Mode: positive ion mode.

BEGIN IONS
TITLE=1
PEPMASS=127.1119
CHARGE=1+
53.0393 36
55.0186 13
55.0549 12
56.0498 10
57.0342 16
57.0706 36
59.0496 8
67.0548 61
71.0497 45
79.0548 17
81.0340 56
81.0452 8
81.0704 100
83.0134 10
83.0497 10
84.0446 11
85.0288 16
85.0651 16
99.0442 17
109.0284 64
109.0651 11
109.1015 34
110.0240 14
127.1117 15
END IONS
Likely formula C8H14O ([M+H]+, ion C8H15O+). Retention 0.1 min.
Peak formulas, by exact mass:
m/z 127.1117 C8H15O+ (precursor)
m/z 109.1015 C8H13+
m/z 85.0651 C5H9O+
m/z 83.0497 C5H7O+
m/z 81.0704 C6H9+
m/z 79.0548 C6H7+
m/z 71.0497 C4H7O+
m/z 67.0548 C5H7+
m/z 59.0496 C3H7O+
m/z 57.0706 C4H9+
m/z 57.0342 C3H5O+
m/z 55.0549 C4H7+
m/z 55.0186 C3H3O+
m/z 53.0393 C4H5+
Candidates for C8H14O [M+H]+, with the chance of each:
Oct-1-en-3-one, C=CC(=O)CCCCC 0.27
3-ethenylhex-1-en-3-ol, C=CC(O)(C=C)CCC 0.05
octa-1,5-dien-4-ol, C=CCC(O)C=CCC 0.04
4-methylhepta-1,6-dien-4-ol, C=CCC(C)(O)CC=C 0.04
none of these 0.60

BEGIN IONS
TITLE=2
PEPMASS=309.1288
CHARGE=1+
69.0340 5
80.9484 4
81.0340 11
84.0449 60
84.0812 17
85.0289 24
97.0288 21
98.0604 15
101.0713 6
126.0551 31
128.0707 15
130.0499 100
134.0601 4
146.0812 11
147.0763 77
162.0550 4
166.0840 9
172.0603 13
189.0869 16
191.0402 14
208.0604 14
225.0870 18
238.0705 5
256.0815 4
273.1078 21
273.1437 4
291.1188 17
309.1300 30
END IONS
Likely formula C11H20N2O8 ([M+H]+, ion C11H21N2O8+). Class: Carboxylic acids and derivatives. Retention 0.3 min.
Peak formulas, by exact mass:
m/z 309.1300 C11H21N2O8+ (precursor)
m/z 291.1188 C11H19N2O7+
m/z 273.1078 C11H17N2O6+
m/z 256.0815 C11H14NO6+
m/z 238.0705 C11H12NO5+
m/z 225.0870 C10H13N2O4+
m/z 208.0604 C10H10NO4+
m/z 189.0869 C7H13N2O4+
m/z 172.0603 C7H10NO4+
m/z 162.0550 C9H8NO2+
m/z 147.0763 C5H11N2O3+
m/z 146.0812 C6H12NO3+
m/z 134.0601 C8H8NO+
m/z 130.0499 C5H8NO3+
m/z 128.0707 C6H10NO2+
m/z 126.0551 C6H8NO2+
m/z 101.0713 C4H9N2O+
m/z 98.0604 C5H8NO+
m/z 97.0288 C5H5O2+
m/z 85.0289 C4H5O2+
m/z 84.0812 C5H10N+
m/z 84.0449 C4H6NO+
m/z 81.0340 C5H5O+
m/z 69.0340 C4H5O+
Candidates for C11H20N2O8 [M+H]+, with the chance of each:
NC(=O)CCC(NCC1(O)OCC(O)C(O)C1O)C(=O)O 0.12
NC(=O)CCC(NCC(=O)C(O)C(O)C(O)CO)C(=O)O 0.10
NC(=O)CCC(NC(C=O)C(O)C(O)C(O)CO)C(=O)O (in silico) 0.09
NC(=O)CCC(NC1OC(CO)C(O)C(O)C1O)C(=O)O 0.05
none of these 0.64

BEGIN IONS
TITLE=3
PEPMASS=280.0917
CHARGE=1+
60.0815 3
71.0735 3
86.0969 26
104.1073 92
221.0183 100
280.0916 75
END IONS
Glycero-3-phosphocholine, C8H20NO6P, [M+Na]+, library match (level 2). SMILES C[N+](C)(C)CCOP(=O)([O-])OCC(O)CO. (Lipids and lipid-like molecules > Glycerophospholipids). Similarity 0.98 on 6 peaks. Retention 0.3 min.
Peak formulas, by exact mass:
m/z 280.0916 C8H20NNaO6P+ (precursor)
m/z 221.0183 C5H11NaO6P+ (*CCOP(=O)([O-])OCC(O)CO)
m/z 104.1073 C5H14NO+ choline
m/z 86.0969 C5H12N+
m/z 60.0815 C3H10N+ protonated trimethylamine

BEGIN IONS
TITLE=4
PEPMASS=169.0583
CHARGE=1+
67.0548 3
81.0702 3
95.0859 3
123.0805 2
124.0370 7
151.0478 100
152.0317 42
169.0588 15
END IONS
Glutamine, NC(=O)CCC(N)C(=O)O; C5H10N2O3, [M+Na]+. No standard was run. Retention 0.3 min.
Peak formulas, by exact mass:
m/z 169.0588 C5H10N2NaO3+ (precursor)
m/z 152.0317 C5H7NNaO3+
m/z 151.0478 C5H8N2NaO2+
m/z 124.0370 C4H7NNaO2+
Candidates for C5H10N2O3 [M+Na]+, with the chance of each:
Glutamine, NC(=O)CCC(N)C(=O)O 0.93
none of these 0.07

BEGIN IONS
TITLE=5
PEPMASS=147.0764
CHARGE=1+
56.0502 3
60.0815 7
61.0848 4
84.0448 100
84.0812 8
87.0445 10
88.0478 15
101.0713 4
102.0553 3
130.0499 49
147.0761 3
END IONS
Putatively Glutamine (C5H10N2O3, [M+H]+): N=C(O)CCC(N)C(=O)O. Compound class: Organic acids and derivatives / Carboxylic acids and derivatives. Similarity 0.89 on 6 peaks. Co-elutes with scan 2, which gives this ion as a fragment: possibly formed in the source. Retention 0.3 min.
Peak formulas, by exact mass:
m/z 147.0761 C5H11N2O3+ (precursor)
m/z 130.0499 C5H8NO3+
m/z 102.0553 C4H8NO2+
m/z 101.0713 C4H9N2O+
m/z 84.0448 C4H6NO+
m/z 56.0502 C3H6N+

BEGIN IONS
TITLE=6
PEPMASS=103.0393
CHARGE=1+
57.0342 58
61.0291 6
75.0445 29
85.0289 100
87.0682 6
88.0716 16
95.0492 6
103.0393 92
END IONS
Likely formula C4H6O3 ([M+H]+, ion C4H7O3+). Retention 0.1 min.
Peak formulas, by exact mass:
m/z 103.0393 C4H7O3+ (precursor)
m/z 85.0289 C4H5O2+
m/z 75.0445 C3H7O2+
m/z 61.0291 C2H5O2+
m/z 57.0342 C3H5O+
Candidates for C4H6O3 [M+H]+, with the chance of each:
2-Oxobutyric acid, CCC(=O)C(=O)O 0.12
3-hydroxy-2-methoxyprop-2-enal, COC(C=O)=CO 0.10
Methyl pyruvate, COC(=O)C(C)=O 0.05
Acetoacetic acid, CC(=O)CC(=O)O 0.04
none of these 0.69

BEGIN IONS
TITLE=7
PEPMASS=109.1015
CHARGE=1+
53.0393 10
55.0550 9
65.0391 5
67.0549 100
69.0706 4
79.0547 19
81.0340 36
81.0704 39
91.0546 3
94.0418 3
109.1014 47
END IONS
Ion formula C8H13+; adduct and structure open. May be an in-source fragment. Retention 0.1 min.
Peak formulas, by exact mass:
m/z 109.1014 C8H13+ (precursor)
m/z 81.0704 C6H9+
m/z 79.0547 C6H7+
m/z 69.0706 C5H9+
m/z 67.0549 C5H7+
m/z 65.0391 C5H5+
m/z 55.0550 C4H7+
m/z 53.0393 C4H5+

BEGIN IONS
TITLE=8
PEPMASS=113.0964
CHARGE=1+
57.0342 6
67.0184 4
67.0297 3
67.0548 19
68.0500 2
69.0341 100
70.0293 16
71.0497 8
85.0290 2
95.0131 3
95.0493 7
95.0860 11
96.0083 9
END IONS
Likely formula C7H12O ([M+H]+, ion C7H13O+). Retention 0.2 min.
Peak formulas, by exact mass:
m/z 95.0860 C7H11+
m/z 71.0497 C4H7O+
m/z 69.0341 C4H5O+
m/z 67.0548 C5H7+
m/z 57.0342 C3H5O+
Candidates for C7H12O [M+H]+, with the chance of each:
4-Heptenal, CCC=CCCC=O 0.26
1,6-Heptadien-4-ol, C=CCC(O)CC=C 0.04
none of these 0.70

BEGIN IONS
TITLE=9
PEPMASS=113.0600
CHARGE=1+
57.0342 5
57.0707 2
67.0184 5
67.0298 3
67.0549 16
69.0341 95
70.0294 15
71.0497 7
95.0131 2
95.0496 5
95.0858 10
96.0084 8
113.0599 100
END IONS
Ion formula C6H9O2+; adduct and structure open. Retention 0.1 min.
Peak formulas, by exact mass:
m/z 113.0599 C6H9O2+ (precursor)
m/z 95.0496 C6H7O+
m/z 71.0497 C4H7O+
m/z 69.0341 C4H5O+
m/z 67.0549 C5H7+
m/z 67.0184 C4H3O+
m/z 57.0342 C3H5O+
Candidates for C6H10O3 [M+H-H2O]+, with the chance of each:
(Hydroxyethyl)methacrylate, C=C(C)C(=O)OCCO 0.14
none of these 0.86

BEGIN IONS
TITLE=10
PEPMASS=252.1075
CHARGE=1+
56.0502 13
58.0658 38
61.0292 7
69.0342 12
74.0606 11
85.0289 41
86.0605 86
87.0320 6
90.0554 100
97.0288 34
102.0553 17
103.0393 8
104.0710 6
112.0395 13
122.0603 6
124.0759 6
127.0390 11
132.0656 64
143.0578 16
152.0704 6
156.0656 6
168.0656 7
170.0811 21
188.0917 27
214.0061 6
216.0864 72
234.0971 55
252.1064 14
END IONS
Likely formula C9H17NO7 ([M+H]+, ion C9H18NO7+). Retention 0.3 min.
Peak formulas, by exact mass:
m/z 252.1064 C9H18NO7+ (precursor)
m/z 234.0971 C9H16NO6+
m/z 216.0864 C9H14NO5+
m/z 188.0917 C8H14NO4+
m/z 170.0811 C8H12NO3+
m/z 168.0656 C8H10NO3+
m/z 156.0656 C7H10NO3+
m/z 152.0704 C8H10NO2+
m/z 132.0656 C5H10NO3+
m/z 127.0390 C6H7O3+
m/z 124.0759 C7H10NO+
m/z 122.0603 C7H8NO+
m/z 112.0395 C5H6NO2+
m/z 104.0710 C4H10NO2+
m/z 103.0393 C4H7O3+
m/z 102.0553 C4H8NO2+
m/z 97.0288 C5H5O2+
m/z 90.0554 C3H8NO2+
m/z 86.0605 C4H8NO+
m/z 85.0289 C4H5O2+
m/z 74.0606 C3H8NO+
m/z 69.0342 C4H5O+
m/z 61.0292 C2H5O2+
m/z 58.0658 C3H8N+
m/z 56.0502 C3H6N+
Candidates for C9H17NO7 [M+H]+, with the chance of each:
CC(NC(C=O)C(O)C(O)C(O)CO)C(=O)O 0.10
N-(1-deoxy-fructopyranos-1-yl)-alanine betaine, CC(NCC1(O)OCC(O)C(O)C1O)C(=O)O 0.06
N-(1-Deoxy-1-fructosyl)alanine, CC(NCC1(O)OC(CO)C(O)C1O)C(=O)O 0.05
none of these 0.79

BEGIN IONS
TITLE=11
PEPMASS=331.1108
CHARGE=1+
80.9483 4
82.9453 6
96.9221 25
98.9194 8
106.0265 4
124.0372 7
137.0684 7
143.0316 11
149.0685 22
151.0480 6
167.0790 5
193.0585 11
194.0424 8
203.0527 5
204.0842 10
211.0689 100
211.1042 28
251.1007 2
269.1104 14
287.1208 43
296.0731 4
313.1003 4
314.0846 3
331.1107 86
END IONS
Likely formula C11H20N2O8 ([M+Na]+, ion C11H20N2NaO8+). Class: Carboxylic acids and derivatives. Retention 0.3 min.
Peak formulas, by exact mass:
m/z 331.1107 C11H20N2NaO8+ (precursor)
m/z 287.1208 C10H20N2NaO6+
m/z 269.1104 C10H18N2NaO5+
m/z 211.0689 C7H12N2NaO4+
m/z 204.0842 C6H15NNaO5+
m/z 203.0527 C6H12NaO6+
m/z 194.0424 C7H9NNaO4+
m/z 193.0585 C7H10N2NaO3+
m/z 167.0790 C6H12N2NaO2+
m/z 151.0480 C5H8N2NaO2+
m/z 149.0685 C6H10N2NaO+
m/z 143.0316 C4H8NaO4+
m/z 137.0684 C5H10N2NaO+
m/z 124.0372 C4H7NNaO2+
Candidates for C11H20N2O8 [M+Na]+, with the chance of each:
NC(=O)CCC(NC(C=O)C(O)C(O)C(O)CO)C(=O)O (in silico) 0.14
NC(CCC(=O)NC(C=O)C(O)C(O)C(O)CO)C(=O)O 0.04
none of these 0.82

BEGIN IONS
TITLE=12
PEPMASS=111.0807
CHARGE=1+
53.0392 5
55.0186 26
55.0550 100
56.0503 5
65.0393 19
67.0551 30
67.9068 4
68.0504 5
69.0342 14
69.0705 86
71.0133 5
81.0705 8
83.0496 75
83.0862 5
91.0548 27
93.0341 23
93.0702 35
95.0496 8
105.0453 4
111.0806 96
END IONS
Ion formula C7H11O+; adduct and structure open. May be an in-source fragment. Retention 0.1 min.
Peak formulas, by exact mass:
m/z 111.0806 C7H11O+ (precursor)
m/z 95.0496 C6H7O+
m/z 93.0702 C7H9+
m/z 83.0862 C6H11+
m/z 83.0496 C5H7O+
m/z 81.0705 C6H9+
m/z 69.0705 C5H9+
m/z 69.0342 C4H5O+
m/z 67.0551 C5H7+
m/z 65.0393 C5H5+
m/z 55.0550 C4H7+
m/z 55.0186 C3H3O+
m/z 53.0392 C4H5+

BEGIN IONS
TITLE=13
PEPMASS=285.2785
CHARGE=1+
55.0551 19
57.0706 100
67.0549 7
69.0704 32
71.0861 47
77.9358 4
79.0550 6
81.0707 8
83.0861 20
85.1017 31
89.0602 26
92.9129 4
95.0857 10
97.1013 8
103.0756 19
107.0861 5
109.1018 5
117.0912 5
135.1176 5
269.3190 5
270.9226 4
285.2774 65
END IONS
Level 3: C18H36O2 | [M+H]+ | Methyl heptadecanoate or isomer | CCCCCCCCCCCCCCCCC(=O)OC The spectrum does not place double bonds or branches. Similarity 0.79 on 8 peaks. Retention 0.1 min.
Peak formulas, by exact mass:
m/z 285.2774 C18H37O2+ (precursor)
m/z 103.0756 C5H11O2+
m/z 95.0857 C7H11+
m/z 83.0861 C6H11+
m/z 81.0707 C6H9+
m/z 71.0861 C5H11+
m/z 69.0704 C5H9+
m/z 67.0549 C5H7+
m/z 57.0706 C4H9+

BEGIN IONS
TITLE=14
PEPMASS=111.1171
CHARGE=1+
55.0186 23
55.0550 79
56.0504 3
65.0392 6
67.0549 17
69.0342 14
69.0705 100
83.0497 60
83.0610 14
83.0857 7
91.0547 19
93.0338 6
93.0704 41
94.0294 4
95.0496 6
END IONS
Ion formula C8H15+; adduct and structure open. Retention 0.1 min.
Peak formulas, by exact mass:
m/z 83.0857 C6H11+
m/z 69.0705 C5H9+
m/z 67.0549 C5H7+
m/z 55.0550 C4H7+

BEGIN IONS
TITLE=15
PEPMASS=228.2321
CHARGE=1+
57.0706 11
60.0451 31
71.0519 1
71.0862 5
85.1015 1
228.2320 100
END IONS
Likely formula C14H29NO ([M+H]+, ion C14H30NO+). Retention 0.0 min.
Peak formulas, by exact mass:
m/z 228.2320 C14H30NO+ (precursor)
m/z 71.0862 C5H11+
m/z 60.0451 C2H6NO+
m/z 57.0706 C4H9+
Candidates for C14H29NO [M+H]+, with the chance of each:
N-dodecylacetamide, CCCCCCCCCCCCNC(C)=O 0.48
none of these 0.52

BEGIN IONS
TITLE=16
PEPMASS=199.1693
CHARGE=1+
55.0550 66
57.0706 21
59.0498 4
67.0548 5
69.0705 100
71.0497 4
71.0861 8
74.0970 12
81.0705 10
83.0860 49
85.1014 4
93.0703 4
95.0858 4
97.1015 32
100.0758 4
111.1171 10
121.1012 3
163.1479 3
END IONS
Ion formula C12H23O2+; adduct and structure open. Retention 0.2 min.
Peak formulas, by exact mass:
m/z 111.1171 C8H15+
m/z 97.1015 C7H13+
m/z 95.0858 C7H11+
m/z 93.0703 C7H9+
m/z 83.0860 C6H11+
m/z 81.0705 C6H9+
m/z 71.0861 C5H11+
m/z 69.0705 C5H9+
m/z 67.0548 C5H7+
m/z 59.0498 C3H7O+
m/z 57.0706 C4H9+
m/z 55.0550 C4H7+

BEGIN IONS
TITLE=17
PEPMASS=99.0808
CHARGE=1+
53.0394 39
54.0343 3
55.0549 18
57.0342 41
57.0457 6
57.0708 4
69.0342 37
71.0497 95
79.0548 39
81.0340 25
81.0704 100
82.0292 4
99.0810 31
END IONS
Ion formula C6H11O+; adduct and structure open. Retention 0.1 min.
Peak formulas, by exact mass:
m/z 99.0810 C6H11O+ (precursor)
m/z 81.0704 C6H9+
m/z 71.0497 C4H7O+
m/z 69.0342 C4H5O+
m/z 57.0708 C4H9+
m/z 57.0342 C3H5O+
m/z 55.0549 C4H7+
m/z 53.0394 C4H5+

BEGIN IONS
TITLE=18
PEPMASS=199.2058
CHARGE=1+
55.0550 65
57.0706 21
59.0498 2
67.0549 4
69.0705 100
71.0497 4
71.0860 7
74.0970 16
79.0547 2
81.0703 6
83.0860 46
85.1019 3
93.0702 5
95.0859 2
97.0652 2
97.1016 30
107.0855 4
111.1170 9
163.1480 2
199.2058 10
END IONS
Likely formula C13H26O ([M+H]+, ion C13H27O+). Retention 0.1 min.
Peak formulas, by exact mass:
m/z 199.2058 C13H27O+ (precursor)
m/z 111.1170 C8H15+
m/z 97.1016 C7H13+
m/z 83.0860 C6H11+
m/z 81.0703 C6H9+
m/z 71.0860 C5H11+
m/z 69.0705 C5H9+
m/z 67.0549 C5H7+
m/z 57.0706 C4H9+
m/z 55.0550 C4H7+

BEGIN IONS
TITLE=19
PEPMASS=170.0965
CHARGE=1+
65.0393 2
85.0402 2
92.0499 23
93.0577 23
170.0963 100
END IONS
Ion formula C12H12N+; adduct and structure open. Retention 0.1 min.
Peak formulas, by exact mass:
m/z 170.0963 C12H12N+ (precursor)
m/z 93.0577 C6H7N+•
m/z 92.0499 C6H6N+
m/z 65.0393 C5H5+

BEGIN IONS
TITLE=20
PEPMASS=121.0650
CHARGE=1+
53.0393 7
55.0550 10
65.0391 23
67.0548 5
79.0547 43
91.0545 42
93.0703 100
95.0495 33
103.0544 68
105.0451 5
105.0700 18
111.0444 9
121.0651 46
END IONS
Ion formula C8H9O+; adduct and structure open. Class: Benzene and substituted derivatives. Retention 0.2 min.
Peak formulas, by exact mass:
m/z 121.0651 C8H9O+ (precursor)
m/z 103.0544 C8H7+
m/z 95.0495 C6H7O+
m/z 93.0703 C7H9+
m/z 91.0545 C7H7+
m/z 79.0547 C6H7+
m/z 67.0548 C5H7+
m/z 65.0391 C5H5+
m/z 55.0550 C4H7+
m/z 53.0393 C4H5+

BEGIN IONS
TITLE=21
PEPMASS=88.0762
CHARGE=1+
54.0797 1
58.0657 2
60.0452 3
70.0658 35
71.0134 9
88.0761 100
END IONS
Likely formula C4H9NO ([M+H]+, ion C4H10NO+). Retention 0.1 min.
Peak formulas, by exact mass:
m/z 88.0761 C4H10NO+ (precursor)
m/z 70.0658 C4H8N+
m/z 60.0452 C2H6NO+
m/z 58.0657 C3H8N+
Candidates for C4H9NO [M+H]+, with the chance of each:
2-(1-Aziridinyl)ethanol, OCCN1CC1 0.16
pyrrolidin-3-ol, OC1CCNC1 0.06
Morpholine, C1COCCN1 0.06
3-aminobutan-2-one, CC(=O)C(C)N 0.04
none of these 0.68

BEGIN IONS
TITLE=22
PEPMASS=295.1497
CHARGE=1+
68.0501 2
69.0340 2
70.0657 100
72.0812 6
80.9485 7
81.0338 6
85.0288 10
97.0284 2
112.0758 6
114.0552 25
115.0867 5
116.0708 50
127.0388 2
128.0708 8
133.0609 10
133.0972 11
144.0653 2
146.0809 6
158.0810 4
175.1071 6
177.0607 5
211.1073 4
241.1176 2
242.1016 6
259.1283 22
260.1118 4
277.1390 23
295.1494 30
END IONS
Likely formula C11H22N2O7 ([M+H]+, ion C11H23N2O7+). Retention 0.3 min.
Peak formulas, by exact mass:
m/z 295.1494 C11H23N2O7+ (precursor)
m/z 277.1390 C11H21N2O6+
m/z 259.1283 C11H19N2O5+
m/z 211.1073 C10H15N2O3+
m/z 146.0809 C6H12NO3+
m/z 133.0972 C5H13N2O2+
m/z 133.0609 C4H9N2O3+
m/z 128.0708 C6H10NO2+
m/z 116.0708 C5H10NO2+
m/z 115.0867 C5H11N2O+
m/z 114.0552 C5H8NO2+
m/z 112.0758 C6H10NO+
m/z 85.0288 C4H5O2+
m/z 81.0338 C5H5O+
m/z 72.0812 C4H10N+
m/z 70.0657 C4H8N+

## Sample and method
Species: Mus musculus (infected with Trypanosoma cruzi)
Mass spectrometer: Q Exactive
Preparation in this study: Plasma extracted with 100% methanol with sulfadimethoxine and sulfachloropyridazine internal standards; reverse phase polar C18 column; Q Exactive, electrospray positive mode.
Treatment: carnitine
Method: polar C18, positive mode, Q Exactive
Health: chronic Chagas disease
Latitude and longitude as deposited: 35.19 N, 97.44 W
Extract: methanol (100%)
Material: blood plasma
Data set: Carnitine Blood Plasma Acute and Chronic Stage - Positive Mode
